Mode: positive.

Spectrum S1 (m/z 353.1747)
93.0699 18 C7H9+
95.0491 22 C6H7O+
97.0648 12 C6H9O+
109.0284 12 C6H5O2+
121.0647 27 C8H9O+
125.0232 20 C6H5O3+
135.0803 48 C9H11O+
155.0853 11 C12H11+
173.0959 17 C12H13O+
175.0751 16 C11H11O2+
183.0803 61 C13H11O+
199.0752 100 C13H11O2+
201.0908 92 C13H13O2+
217.0859 81 C13H13O3+
295.1327 23 C19H19O3+
335.1637 10 C22H23O3+
335.2375 10
353.1747 20 C22H25O4+ (precursor)
Identity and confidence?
Tentative composition C22H25O4+. (p = 0.82). Observed at 5.2 min.

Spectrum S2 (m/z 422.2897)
95.0855 8 C7H11+
107.0855 8 C8H11+
109.1013 6 C8H13+
145.1012 26 C11H13+
159.1171 9 C12H15+
161.1325 6 C12H17+
173.1325 6 C13H17+
199.1481 18 C15H19+
201.1637 6
305.2261 9
323.2365 19 C23H31O+
333.2213 10
341.2475 100 C23H33O2+
351.2319 21 C24H31O2+
369.2424 33 C24H33O3+
387.2527 63 C24H35O4+
404.3032 7
405.2634 47 C24H37O5+
What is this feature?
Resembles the [M+NH4]+ spectrum of Dehydrocholic acid (CC(CCC(=O)O)C1CCC2C3C(=O)CC4CC(=O)CCC4(C)C3CC(=O)C12C, m/z 420.2744); the precursor differs by +H2. 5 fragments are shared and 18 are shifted. Formula C24H36O5, [M+NH4]+. The link is tentative. Observed at 5.2 min.

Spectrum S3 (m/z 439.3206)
83.0856 25 C6H11+
95.0855 39 C7H11+
107.0855 41 C8H11+
109.1012 26 C8H13+
119.0854 36 C9H11+
121.1011 36
133.1011 36 C10H13+
145.1011 25 C11H13+
147.1167 28 C11H15+
159.1167 35 C12H15+
161.1324 32 C12H17+
173.1324 33 C13H17+
175.1479 31 C13H19+
187.1479 27 C14H19+
201.1635 32 C15H21+
203.1430 24
421.3088 35 C29H41O2+
439.3184 100 C29H43O3+ (precursor)
What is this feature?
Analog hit: Dehydroeburicoic acid | C=C(CCC(C(=O)O)C1CCC2(C)C3=CCC4C(C)(CCC(O)C4(C)C)C3=CCC12C)C(C)C | [M+H]+ | delta -30.0470 | -C2H6. (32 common, 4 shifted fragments) So [M+H]+ of C29H42O3. The scaffold is a hypothesis. Observed at 5.2 min.

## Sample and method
Source given for the study: environmental samples
Mass spectrometer: Q Exactive
Study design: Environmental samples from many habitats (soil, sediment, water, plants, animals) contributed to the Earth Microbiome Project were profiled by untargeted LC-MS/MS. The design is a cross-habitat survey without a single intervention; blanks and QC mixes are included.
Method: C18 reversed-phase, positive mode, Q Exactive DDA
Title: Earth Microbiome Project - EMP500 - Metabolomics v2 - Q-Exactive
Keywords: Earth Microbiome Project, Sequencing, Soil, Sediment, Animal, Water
